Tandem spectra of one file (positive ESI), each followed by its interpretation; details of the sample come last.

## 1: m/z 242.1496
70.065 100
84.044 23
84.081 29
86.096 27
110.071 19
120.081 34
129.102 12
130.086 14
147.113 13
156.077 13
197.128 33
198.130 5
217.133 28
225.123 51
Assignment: Ion C11H20N3O3+, likely [M+H]+ of C11H19N3O3; structure open. Confidence 0.79. Elutes at 1.2 min.
Possible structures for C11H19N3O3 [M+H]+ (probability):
  CC(C)CC1NC(=O)C(CCC(N)=O)NC1=O 0.51
  3-(5-butan-2-yl-3,6-dioxopiperazin-2-yl)propanamide, CCC(C)C1NC(=O)C(CCC(N)=O)NC1=O (in silico) 0.04
  none of these 0.45
Fragment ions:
  225.123: C11H17N2O3+
  197.128: C10H17N2O2+
  156.077: C6H10N3O2+
  147.113: C6H15N2O2+
  130.086: C6H12NO2+
  129.102: C6H13N2O+
  110.071: C5H8N3+
  86.096: C5H12N+
  84.081: C5H10N+
  84.044: C4H6NO+
  70.065: C4H8N+

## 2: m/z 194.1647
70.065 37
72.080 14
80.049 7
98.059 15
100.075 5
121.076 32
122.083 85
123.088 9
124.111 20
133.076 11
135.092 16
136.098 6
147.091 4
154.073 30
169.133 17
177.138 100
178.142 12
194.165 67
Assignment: Ion C11H20N3+, likely [M+H]+ of C11H19N3; structure open. Confidence 0.94. Elutes at 1.2 min.
Fragment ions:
  194.165: C11H20N3+ precursor
  177.138: C11H17N2+
  135.092: C8H11N2+
  124.111: C8H14N+
  122.083: C7H10N2+•
  121.076: C7H9N2+
  80.049: C5H6N+
  72.080: C4H10N+
  70.065: C4H8N+

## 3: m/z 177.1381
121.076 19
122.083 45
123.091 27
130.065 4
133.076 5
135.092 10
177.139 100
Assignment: Ion formula C11H17N2+; adduct and structure open. Confidence 1.00. Elutes at 1.2 min.
Fragment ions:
  177.139: C11H17N2+ precursor
  135.092: C8H11N2+
  133.076: C8H9N2+
  123.091: C7H11N2+
  122.083: C7H10N2+•
  121.076: C7H9N2+

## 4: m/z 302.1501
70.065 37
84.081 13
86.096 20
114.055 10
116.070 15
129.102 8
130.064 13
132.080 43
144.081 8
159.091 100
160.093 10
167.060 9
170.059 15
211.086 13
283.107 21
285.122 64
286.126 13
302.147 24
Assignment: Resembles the [M+H]+ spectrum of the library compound (CC(C)(NC(=O)C(N)Cc1c[nH]c2ccccc12)C(=O)O, m/z 290.1499); the precursor differs by +C. That gives C16H19N3O3 ([M+H]+). The link is tentative. Elutes at 3.7 min.
Fragment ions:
  302.147: C16H20N3O3+ precursor
  285.122: C16H17N2O3+
  170.059: C11H8NO+
  159.091: C10H11N2+
  144.081: C10H10N+
  132.080: C9H10N+
  130.064: C9H8N+
  114.055: C5H8NO2+
  70.065: C4H8N+

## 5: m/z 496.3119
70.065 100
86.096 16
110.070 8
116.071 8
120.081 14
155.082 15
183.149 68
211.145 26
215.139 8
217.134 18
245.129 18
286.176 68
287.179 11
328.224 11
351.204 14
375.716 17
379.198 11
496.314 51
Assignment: Ion C24H42N5O6+, likely [M+H]+ of C24H41N5O6; structure open. Confidence 0.94. Elutes at 4.5 min.
Fragment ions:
  496.314: C24H42N5O6+ precursor
  379.198: C18H27N4O5+
  286.176: C13H24N3O4+
  245.129: C14H17N2O2+
  217.134: C13H17N2O+
  215.139: C10H19N2O3+
  211.145: C11H19N2O2+
  155.082: C7H11N2O2+
  116.071: C5H10NO2+
  110.070: C5H8N3+
  86.096: C5H12N+
  70.065: C4H8N+

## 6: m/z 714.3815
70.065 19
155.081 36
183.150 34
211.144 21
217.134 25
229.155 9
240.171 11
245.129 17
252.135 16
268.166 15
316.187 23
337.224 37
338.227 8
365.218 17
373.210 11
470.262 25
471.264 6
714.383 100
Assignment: Ion C35H52N7O9+, likely [M+H]+ of C35H51N7O9; structure open. Confidence 0.98. Elutes at 4.9 min.
Fragment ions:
  714.383: C35H52N7O9+ precursor
  268.166: C13H22N3O3+
  245.129: C14H17N2O2+
  240.171: C12H22N3O2+
  229.155: C11H21N2O3+
  217.134: C13H17N2O+
  211.144: C11H19N2O2+
  155.081: C7H11N2O2+
  70.065: C4H8N+

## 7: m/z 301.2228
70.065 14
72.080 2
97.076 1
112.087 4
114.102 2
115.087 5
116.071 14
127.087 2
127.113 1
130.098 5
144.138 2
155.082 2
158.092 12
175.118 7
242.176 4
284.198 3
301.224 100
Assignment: Ion C14H29N4O3+, likely [M+H]+ of C14H28N4O3; structure open. Confidence 0.99. Elutes at 5.2 min.
Possible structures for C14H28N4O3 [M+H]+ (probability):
  5-(diaminomethylideneamino)-2-(octanoylamino)pentanoic acid, CCCCCCCC(=O)NC(CCCNC(=N)N)C(=O)O (in silico) 0.15
  none of these 0.85
Fragment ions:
  301.224: C14H29N4O3+ precursor
  284.198: C14H26N3O3+
  242.176: C13H24NO3+
  175.118: C6H15N4O2+
  158.092: C6H12N3O2+
  144.138: C8H18NO+
  130.098: C5H12N3O+
  127.087: C6H11N2O+
  116.071: C5H10NO2+
  115.087: C5H11N2O+
  114.102: C5H12N3+
  112.087: C5H10N3+
  97.076: C5H9N2+
  72.080: C4H10N+
  70.065: C4H8N+

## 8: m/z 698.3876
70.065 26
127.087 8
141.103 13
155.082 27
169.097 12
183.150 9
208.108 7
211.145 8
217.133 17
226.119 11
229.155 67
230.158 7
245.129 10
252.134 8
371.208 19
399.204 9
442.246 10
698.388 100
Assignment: Ion C35H52N7O8+, likely [M+H]+ of C35H51N7O8; structure open. Confidence 0.96. Elutes at 5.9 min.
Fragment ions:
  698.388: C35H52N7O8+ precursor
  252.134: C12H18N3O3+
  245.129: C14H17N2O2+
  229.155: C11H21N2O3+
  226.119: C10H16N3O3+
  217.133: C13H17N2O+
  211.145: C11H19N2O2+
  208.108: C10H14N3O2+
  169.097: C8H13N2O2+
  155.082: C7H11N2O2+
  141.103: C7H13N2O+
  127.087: C6H11N2O+
  70.065: C4H8N+

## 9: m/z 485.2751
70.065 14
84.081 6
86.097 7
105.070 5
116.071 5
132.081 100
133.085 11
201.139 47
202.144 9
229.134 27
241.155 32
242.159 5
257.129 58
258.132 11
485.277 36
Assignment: Ion formula C26H37N4O5+; adduct and structure open. Confidence 0.92. Elutes at 5.9 min.
Fragment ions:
  485.277: C26H37N4O5+ precursor
  257.129: C15H17N2O2+
  241.155: C12H21N2O3+
  229.134: C14H17N2O+
  201.139: C13H17N2+
  132.081: C9H10N+
  116.071: C5H10NO2+
  105.070: C8H9+
  86.097: C5H12N+
  84.081: C5H10N+
  70.065: C4H8N+

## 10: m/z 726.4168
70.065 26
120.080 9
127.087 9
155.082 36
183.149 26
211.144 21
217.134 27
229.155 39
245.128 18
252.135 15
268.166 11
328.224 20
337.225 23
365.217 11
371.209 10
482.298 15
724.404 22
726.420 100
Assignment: Ion C37H56N7O8+, likely [M+H]+ of C37H55N7O8; structure open. Confidence 0.91. Elutes at 6.0 min.
Fragment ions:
  726.420: C37H56N7O8+ precursor
  245.128: C14H17N2O2+
  229.155: C11H21N2O3+
  217.134: C13H17N2O+
  211.144: C11H19N2O2+
  155.082: C7H11N2O2+
  127.087: C6H11N2O+
  70.065: C4H8N+

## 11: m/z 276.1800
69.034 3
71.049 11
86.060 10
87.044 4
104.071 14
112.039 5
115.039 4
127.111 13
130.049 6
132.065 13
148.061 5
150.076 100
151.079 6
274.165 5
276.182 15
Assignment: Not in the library, but it fragments like Thr-C8:0 (CCCCCCCC(=O)NC(C(=O)O)C(C)O) offset by +30.0106 = +CH2O. Formula C13H25NO5, [M+H]+. The link is tentative. Elutes at 7.2 min.
Fragment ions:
  276.182: C13H26NO5+ precursor
  150.076: C5H12NO4+
  132.065: C5H10NO3+
  127.111: C8H15O+
  115.039: C5H7O3+
  104.071: C4H10NO2+
  86.060: C4H8NO+

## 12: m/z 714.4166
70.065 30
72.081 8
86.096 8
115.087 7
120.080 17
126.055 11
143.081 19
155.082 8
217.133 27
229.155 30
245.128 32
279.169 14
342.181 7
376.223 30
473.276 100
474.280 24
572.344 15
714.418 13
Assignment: Ion C36H56N7O8+, likely [M+H]+ of C36H55N7O8; structure open. Confidence 0.98. Elutes at 7.7 min.
Fragment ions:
  714.418: C36H56N7O8+ precursor
  572.344: C30H46N5O6+
  342.181: C19H24N3O3+
  279.169: C15H23N2O3+
  245.128: C14H17N2O2+
  229.155: C11H21N2O3+
  217.133: C13H17N2O+
  155.082: C7H11N2O2+
  143.081: C6H11N2O2+
  126.055: C6H8NO2+
  115.087: C5H11N2O+
  86.096: C5H12N+
  72.081: C4H10N+
  70.065: C4H8N+

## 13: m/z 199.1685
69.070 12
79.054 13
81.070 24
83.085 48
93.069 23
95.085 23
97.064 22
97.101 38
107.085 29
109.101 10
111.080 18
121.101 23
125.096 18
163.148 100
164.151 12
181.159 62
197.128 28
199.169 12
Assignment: Ion formula C12H23O2+; adduct and structure open. Confidence 1.00. Elutes at 11.6 min.
Fragment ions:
  199.169: C12H23O2+ precursor
  181.159: C12H21O+
  163.148: C12H19+
  125.096: C8H13O+
  121.101: C9H13+
  111.080: C7H11O+
  109.101: C8H13+
  107.085: C8H11+
  97.101: C7H13+
  97.064: C6H9O+
  95.085: C7H11+
  93.069: C7H9+
  83.085: C6H11+
  81.070: C6H9+
  79.054: C6H7+
  69.070: C5H9+

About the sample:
Source: Burkholderia
Instrument: impact
Strain: Burkholderia cenocepacia K56-2
Medium: LB
Extract: solid-phase extraction
Time: 48 h
Project: Burkholderia trimethoprim LB
Keywords: Burkholderia, Trimethoprim
